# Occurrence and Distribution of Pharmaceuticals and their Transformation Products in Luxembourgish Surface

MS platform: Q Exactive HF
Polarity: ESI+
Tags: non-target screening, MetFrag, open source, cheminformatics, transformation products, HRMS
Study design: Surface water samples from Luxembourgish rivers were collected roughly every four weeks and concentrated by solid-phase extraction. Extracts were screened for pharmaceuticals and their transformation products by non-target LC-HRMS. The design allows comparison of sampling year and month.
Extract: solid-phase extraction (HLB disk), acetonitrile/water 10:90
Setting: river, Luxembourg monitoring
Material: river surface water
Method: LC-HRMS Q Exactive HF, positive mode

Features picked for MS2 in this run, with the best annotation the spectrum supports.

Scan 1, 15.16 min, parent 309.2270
57.034 93 C3H5O+
59.049 999 C3H7O+
76.039 68
81.070 26
93.070 13
95.086 24
99.081 13
105.070 13
107.086 14
109.101 23
110.105 19
117.091 136 C6H13O2+ (C9H20O4 lost)
119.086 12
121.101 13
123.117 14
133.101 18
135.117 23
136.120 19
145.101 12
149.133 15
159.117 17
173.097 13
173.133 10
175.133 15
216.183 22
231.138 18
234.194 34
252.203 12
263.163 15
273.149 11
291.121 12
291.158 27
Interpretation: Ion C15H33O6+, likely [M+H]+ of C15H32O6; structure open. (p = 0.96).
Ranked candidates for C15H32O6 [M+H]+: PPG (5), CC(O)COC(C)COC(C)COC(C)COC(C)CO 0.28 | CC(O)COCC(C)OC(C)COCC(C)OC(C)CO 0.08 | CC(O)COC(C)COCC(C)OCC(C)OCC(C)O 0.04 | OCCCOCCCOCCCOCCCOCCCO 0.03 | other 0.57

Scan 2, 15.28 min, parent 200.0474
57.070 44
60.081 13
67.054 15
69.070 10
70.073 11
71.049 12
74.096 16
75.100 12
81.070 18
85.065 15
88.076 24
95.086 26
102.091 12
118.065 12 C8H8N+ (CH3ClO2 lost)
119.073 11
137.015 12 C8H6Cl+ (CH5NO2 lost)
141.010 30 C7H6ClO+ (C2H5NO lost)
147.117 21
154.042 999 C8H9ClN+ (CH2O2 lost)
165.010 47 C9H6ClO+ (H2O + NH3 lost)
165.127 11
172.076 36
172.084 11
183.021 34 C9H8ClO2+ (NH3 lost)
200.049 42 C9H11ClNO2+ (precursor)
Interpretation: Neutral formula C9H10ClNO2 ([M+H]+); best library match Fenclonine, SMILES NC(Cc1ccc(Cl)cc1)C(=O)O. A positional isomer or stereoisomer could give the same spectrum.

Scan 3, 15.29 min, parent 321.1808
55.055 26
83.086 90 C6H11+
108.081 281 C7H10N+
126.092 449 C7H12NO+ (C10H13NO3 lost)
134.097 24
136.076 83 C8H10NO+ (C9H15NO3 lost)
150.092 716 C9H12NO+ (C8H13NO3 lost)
165.048 17
168.102 999 C9H14NO2+ (C8H11NO2 lost)
178.087 679 C10H12NO2+ (C7H13NO2 lost)
196.097 248 C10H14NO3+ (C7H11NO lost)
233.165 77 C14H21N2O+ (C3H4O3 lost)
257.154 11
261.160 74 C15H21N2O2+ (C2H4O2 lost)
275.176 314 C16H23N2O2+ (CH2O2 lost)
285.161 42 C17H21N2O2+ (2 H2O lost)
293.186 59 C16H25N2O3+ (CO lost)
303.121 15
303.172 107 C17H23N2O3+ (H2O lost)
Interpretation: Ion C17H25N2O4+, likely [M+H]+ of C17H24N2O4; structure open. (p = 0.92)

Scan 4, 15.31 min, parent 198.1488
57.034 41 C3H5O+ (C8H15NO lost)
57.070 37 C4H9+ (C7H11NO2 lost)
67.055 90 C5H7+ (C6H13NO2 lost)
69.070 259 C5H9+ (C6H11NO2 lost)
71.049 24
71.086 23
79.054 58 C6H7+ (C5H13NO2 lost)
81.070 116 C6H9+ (C5H11NO2 lost)
83.086 78 C6H11+ (C5H9NO2 lost)
85.065 139 C5H9O+ (C6H11NO lost)
86.060 40 C4H8NO+ (C7H12O lost)
93.070 129 C7H9+ (C4H11NO2 lost)
95.086 84 C7H11+ (C4H9NO2 lost)
96.081 25 C6H10N+ (C5H10O2 lost)
97.065 144 C6H9O+ (C5H11NO lost)
100.076 72 C5H10NO+ (C6H10O lost)
107.086 155 C8H11+ (C3H9NO2 lost)
109.101 64 C8H13+ (C3H7NO2 lost)
111.081 67 C7H11O+ (C4H9NO lost)
111.117 108 C8H15+ (C3H5NO2 lost)
114.091 77 C6H12NO+ (C5H8O lost)
121.101 61 C9H13+ (C2H7NO2 lost)
125.133 25 C9H17+ (C2H3NO2 lost)
135.117 621 C10H15+ (CH5NO2 lost)
140.073 131
145.101 58 C11H13+ (2 H2O + NH3 lost)
152.144 560 C10H18N+ (CH2O2 lost)
153.128 327 C10H17O+ (CH3NO lost)
163.112 109 C11H15O+ (H2O + NH3 lost)
165.978 151
170.154 201 C10H20NO+ (CO lost)
180.064 35
180.139 130 C11H18NO+ (H2O lost)
181.067 212
181.123 60 C11H17O2+ (NH3 lost)
198.149 999 C11H20NO2+ (precursor)
Interpretation: Composition C11H20NO2+; not identified further. (p = 1.00).
Ranked candidates for C11H19NO2 [M+H]+: azacyclododecane-2,12-dione, O=C1CCCCCCCCCC(=O)N1 0.11 | other 0.89

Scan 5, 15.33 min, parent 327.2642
57.070 76 C4H9+
67.055 70 C5H7+
76.040 111 C2H6NO2+
81.070 73 C6H9+
95.086 120 C7H11+
98.985 76
109.101 999 C8H13+
121.102 86 C9H13+
126.092 159 C7H12NO+
127.112 118 C8H15O+
137.096 180 C9H13O+ (C9H22N2O2 lost)
138.128 72 C9H16N+ (C9H19NO3 lost)
139.076 96 C8H11O2+ (C10H24N2O lost)
149.097 123 C10H13O+ (C8H22N2O2 lost)
150.092 100 C9H12NO+ (C9H23NO2 lost)
151.076 579 C9H11O2+ (C9H24N2O lost)
154.160 110 C10H20N+ (C8H15NO3 lost)
155.107 198 C9H15O2+ (C9H20N2O lost)
156.102 137 C8H14NO2+ (C10H21NO lost)
156.139 602 C9H18NO+ (C9H17NO2 lost)
166.123 111 C10H16NO+ (C8H19NO2 lost)
168.102 170 C9H14NO2+ (C9H21NO lost)
172.134 517 C9H18NO2+ (C9H17NO lost)
172.170 89 C10H22NO+ (C8H13NO2 lost)
173.118 679 C9H17O3+ (C9H18N2 lost)
179.144 69 C12H19O+ (C6H16N2O2 lost)
185.129 740 C9H17N2O2+ (C9H18O lost)
247.206 206 C17H27O+ (CH8N2O2 lost)
252.204 90
275.201 313
291.244 73 C18H31N2O+ (2 H2O lost)
292.227 366 C18H30NO2+ (H2O + NH3 lost)
293.211 118
309.254 636 C18H33N2O2+ (H2O lost)
310.239 72 C18H32NO3+ (NH3 lost)
327.266 242 C18H35N2O3+ (precursor)
Interpretation: Ion C18H35N2O3+, likely [M+H]+ of C18H34N2O3; structure open. (p = 0.95)

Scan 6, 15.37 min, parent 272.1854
86.060 251 C4H8NO+ (C10H18O3 lost)
88.076 503 C4H10NO+ (C10H16O3 lost)
121.101 86 C9H13+ (C5H13NO4 lost)
139.112 19
149.096 18
167.107 14
203.128 17
226.106 13
226.180 143 C13H24NO2+ (CH2O2 lost)
236.164 16
254.175 999 C14H24NO3+ (H2O lost)
272.187 11 C14H26NO4+ (precursor)
Interpretation: Ion C14H26NO4+, likely [M+H]+ of C14H25NO4; structure open. (p = 0.97).
Ranked candidates for C14H25NO4 [M+H]+: O=C(O)CCCCCCCCC(=O)N1CCOCC1 (in silico) 0.16 | other 0.84

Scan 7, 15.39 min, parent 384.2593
59.049 698 C3H7O+
76.014 43
87.044 53 C4H7O2+
89.060 191 C4H9O2+
103.076 44 C5H11O2+
117.055 999 C5H9O3+
117.091 70 C6H13O2+
133.086 45 C6H13O3+
193.044 40
309.204 232
315.788 46
366.225 78
Interpretation: Ion C17H38NO8+, likely [M+NH4]+ of C17H34O8; structure open. (p = 0.95)

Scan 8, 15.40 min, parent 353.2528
57.034 39
59.024 16
59.049 999 C3H7O+
63.896 15
69.070 16
95.086 19
99.081 26
101.060 32
103.076 554 C5H11O2+
117.091 37
149.097 22
161.118 47 C8H17O3+ (C9H20O4 lost)
161.203 14
169.998 17
201.164 16
307.134 15
321.168 22
335.130 40
353.250 35 C17H37O7+ (precursor)
Interpretation: Ion C17H37O7+, likely [M+H]+ of C17H36O7; structure open. (p = 0.98).
Ranked candidates for C17H36O7 [M+H]+: CC(O)COC(C)COC(C)COC(C)COC(C)COCCO (in silico) 0.06 | CC(CO)OCC(C)OCC(C)OCC(C)OCC(C)OCCO (in silico) 0.05 | other 0.89

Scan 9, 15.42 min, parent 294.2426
57.070 261 C4H9+
67.054 50 C5H7+
69.070 37
81.070 50 C6H9+
83.086 56 C6H11+
85.101 68 C6H13+
93.070 51 C7H9+
95.049 87 C6H7O+ (C12H25NO lost)
95.086 60 C7H11+ (C11H21NO2 lost)
97.101 39
107.086 46 C8H11+ (C10H21NO2 lost)
109.101 85 C8H13+ (C10H19NO2 lost)
111.081 34
113.096 83 C7H13O+ (C11H19NO lost)
119.086 42 C9H11+ (C9H21NO2 lost)
121.101 57 C9H13+ (C9H19NO2 lost)
123.117 28
127.112 203 C8H15O+ (C10H17NO lost)
133.101 94 C10H13+ (C8H19NO2 lost)
135.081 37
135.117 27
147.117 43 C11H15+ (C7H17NO2 lost)
149.096 27
151.112 141 C10H15O+ (C8H17NO lost)
161.133 30
165.128 297 C11H17O+ (C7H15NO lost)
168.139 32
179.143 999 C12H19O+ (C6H13NO lost)
193.159 29
195.138 30
207.139 33
212.118 46
249.222 34
259.206 64 C18H27O+ (H2O + NH3 lost)
277.216 802 C18H29O2+ (NH3 lost)
294.243 151 C18H32NO2+ (precursor)
Interpretation: Composition C18H32NO2+; not identified further. (p = 1.00)

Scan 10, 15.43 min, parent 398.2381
51.024 40
51.897 37
59.049 995 C3H7O+
89.060 247 C4H9O2+
100.930 39
103.039 55 C4H7O3+
103.076 286 C5H11O2+
117.055 572 C5H9O3+
117.091 67 C6H13O2+
131.071 999 C6H11O3+
147.080 41 C10H11O+
189.112 48 C9H17O4+
305.017 41
Interpretation: Ion C17H36NO9+, likely [M+NH4]+ of C17H32O9; structure open. (p = 0.94)

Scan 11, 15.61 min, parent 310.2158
57.034 103 C3H5O+
91.054 25 C7H7+
105.034 234 C7H5O+
105.070 46 C8H9+
117.070 12 C9H9+ (C12H19NO lost)
159.117 43 C12H15+ (C9H13NO lost)
187.112 38 C13H15O+ (C8H13N lost)
195.117 22 C15H15+ (C6H13NO lost)
219.117 49
223.112 138 C16H15O+ (*C(C(=O)CC)(c1ccccc1)c1ccccc1)
247.148 58 C19H19+ (C2H9NO lost)
265.159 999 C19H21O+ (C2H7N lost)
310.216 31 C21H28NO+ (precursor)
Interpretation: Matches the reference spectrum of Methadone. Formula C21H27NO, ion [M+H]+, structure CCC(=O)C(CC(C)N(C)C)(c1ccccc1)c1ccccc1.

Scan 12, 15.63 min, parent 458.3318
57.034 146 C3H5O+
59.049 523 C3H7O+
73.029 56 C3H5O2+
73.065 39
75.044 139 C3H7O2+
82.868 46
87.044 58 C4H7O2+
89.060 606 C4H9O2+
89.906 37
99.081 58 C6H11O+
103.076 176 C5H11O2+
115.076 98 C6H11O2+
117.091 113 C6H13O2+
130.032 36
133.086 999 C6H13O3+
133.857 37
147.102 81 C7H15O3+
161.033 41
173.118 58 C9H17O3+
189.947 39
190.243 38
191.128 98 C9H19O4+
216.806 41
267.827 42
270.088 40
335.010 43
386.130 45
449.454 46
453.434 46
Interpretation: Ion C21H48NO9+, likely [M+NH4]+ of C21H44O9; structure open. Likely class: Organooxygen compounds. (p = 0.93).
Ranked candidates for C21H44O9 [M+NH4]+: CC(CO)OCC(C)OCC(C)OCC(C)OCC(C)OCCOCCOCCO (in silico) 0.09 | CC(O)COC(C)COC(C)COC(C)COC(C)COCCOCCOCCO (in silico) 0.04 | other 0.87

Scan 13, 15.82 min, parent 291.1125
95.086 6
120.045 100 C7H6NO+ (C11H9NO lost)
146.060 203 C9H8NO+ (C9H7NO lost)
172.076 283 C11H10NO+ (C7H5NO lost)
198.055 278 C12H8NO2+ (C6H7N lost)
199.148 6
227.143 8
231.138 5
245.154 14
249.102 320 C16H13N2O+ (C2H2O lost)
263.118 7
273.103 11
273.148 10
273.185 6
291.113 999 C18H15N2O2+ (precursor)
Interpretation: Composition C18H15N2O2+; not identified further. (p = 0.92)

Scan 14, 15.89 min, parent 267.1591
81.070 96 C6H9+ (C9H14O4 lost)
83.086 56 C6H11+ (C9H12O4 lost)
93.070 72 C7H9+ (C8H14O4 lost)
95.086 115 C7H11+ (C8H12O4 lost)
97.029 78 C5H5O2+ (C10H18O2 lost)
107.086 189 C8H11+ (C7H12O4 lost)
109.065 73 C7H9O+ (C8H14O3 lost)
109.101 136 C8H13+ (C7H10O4 lost)
111.081 59 C7H11O+ (C8H12O3 lost)
119.086 104 C9H11+ (C6H12O4 lost)
121.065 83 C8H9O+ (C7H14O3 lost)
121.101 65 C9H13+ (C6H10O4 lost)
123.044 999 C7H7O2+ (C8H16O2 lost)
125.060 64 C7H9O2+ (C8H14O2 lost)
133.101 71 C10H13+ (C5H10O4 lost)
135.081 108 C9H11O+ (C6H12O3 lost)
137.060 68 C8H9O2+ (C7H14O2 lost)
145.101 62 C11H13+ (C4H10O4 lost)
147.081 155 C10H11O+ (C5H12O3 lost)
149.096 72 C10H13O+ (C5H10O3 lost)
161.133 493 C12H17+ (C3H6O4 lost)
163.149 52 C12H19+ (C3H4O4 lost)
165.091 60 C10H13O2+ (C5H10O2 lost)
171.117 157 C13H15+ (C2H8O4 lost)
179.143 92 C12H19O+ (C3H4O3 lost)
185.132 55 C14H17+ (CH6O4 lost)
189.128 490 C13H17O+ (C2H6O3 lost)
199.112 105 C14H15O+ (CH8O3 lost)
207.138 188 C13H19O2+ (C2H4O2 lost)
217.122 85 C14H17O2+ (CH6O2 lost)
221.154 59 C14H21O2+ (CH2O2 lost)
235.133 374 C14H19O3+ (CH4O lost)
249.148 79 C15H21O3+ (H2O lost)
249.162 53
253.144 373 C14H21O4+ (CH2 lost)
267.158 398 C15H23O4+ (precursor)
Interpretation: Composition C15H23O4+; not identified further. (p = 1.00)

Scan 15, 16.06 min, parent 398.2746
59.049 904 C3H7O+
89.060 54 C4H9O2+
103.076 255 C5H11O2+
117.091 262 C6H13O2+
131.071 999 C6H11O3+
145.887 55
229.088 51
345.751 51
Interpretation: Ion C18H40NO8+, likely [M+NH4]+ of C18H36O8; structure open. Likely class: Organooxygen compounds. (p = 0.98).
Ranked candidates for C18H36O8 [M+NH4]+: CC(O)COC(C)COC(C)COC(C)COC(C)COC(C)C(=O)O (in silico) 0.20 | CC(O)COC(C)COC(C)COC(C)C(=O)OC(C)COC(C)CO 0.03 | other 0.77

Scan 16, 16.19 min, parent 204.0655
146.060 11
156.045 12
172.039 26
174.055 20
186.055 849 C11H8NO2+ (H2O lost)
190.050 810 C10H8NO3+ (CH2 lost)
204.066 999 C11H10NO3+ (precursor)
Interpretation: Ion C11H10NO3+, likely [M+H]+ of C11H9NO3; structure open. (p = 0.78)

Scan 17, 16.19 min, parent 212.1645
55.055 37 C4H7+ (C8H15NO2 lost)
57.070 65 C4H9+ (C8H13NO2 lost)
67.054 112 C5H7+ (C7H15NO2 lost)
69.070 198 C5H9+ (C7H13NO2 lost)
71.049 53 C4H7O+ (C8H15NO lost)
79.054 28
81.070 195 C6H9+ (C6H13NO2 lost)
83.086 338 C6H11+ (C6H11NO2 lost)
85.065 40 C5H9O+ (C7H13NO lost)
86.060 37 C4H8NO+ (C8H14O lost)
93.070 181 C7H9+ (C5H13NO2 lost)
95.086 97 C7H11+ (C5H11NO2 lost)
97.065 122 C6H9O+ (C6H13NO lost)
97.101 41 C7H13+ (C5H9NO2 lost)
100.076 76 C5H10NO+ (C7H12O lost)
107.086 128 C8H11+ (C4H11NO2 lost)
109.101 66 C8H13+ (C4H9NO2 lost)
110.097 27
111.081 109 C7H11O+ (C5H11NO lost)
114.092 76 C6H12NO+ (C6H10O lost)
121.101 99 C9H13+ (C3H9NO2 lost)
123.117 30
125.096 31
125.133 49 C9H17+ (C3H5NO2 lost)
128.107 47 C7H14NO+ (C5H8O lost)
135.117 57 C10H15+ (C2H7NO2 lost)
149.133 713 C11H17+ (CH5NO2 lost)
159.117 110 C12H15+ (2 H2O + NH3 lost)
166.159 792 C11H20N+ (CH2O2 lost)
167.143 256 C11H19O+ (CH3NO lost)
177.128 59 C12H17O+ (H2O + NH3 lost)
180.063 104
184.170 202 C11H22NO+ (CO lost)
194.154 77 C12H20NO+ (H2O lost)
195.138 49 C12H19O2+ (NH3 lost)
212.165 999 C12H22NO2+ (precursor)
Interpretation: Composition C12H22NO2+; not identified further. (p = 1.00).
Ranked candidates: azacyclotridecane-2,13-dione, O=C1CCCCCCCCCCC(=O)N1 as [M+H]+ 0.16 | 12-amino-12-oxododecanoic acid, NC(=O)CCCCCCCCCCC(=O)O as [M+H-H2O]+ (in silico) 0.09 | other 0.75

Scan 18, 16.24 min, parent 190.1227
84.045 41 C4H6NO+ (C8H10 lost)
91.054 10
105.070 17
117.070 52 C9H9+ (C3H7NO lost)
119.086 85 C9H11+ (C3H5NO lost)
144.057 19
145.065 300 C10H9O+ (C2H7N lost)
145.101 729 C11H13+ (CH3NO lost)
147.117 55 C11H15+ (HNCO lost)
148.112 40 C10H14N+ (C2H2O lost)
162.099 8
172.040 28
172.112 17
172.120 9
173.096 697 C12H13O+ (NH3 lost)
190.123 999 C12H16NO+ (precursor)
Interpretation: Composition C12H16NO+; not identified further. (p = 1.00)
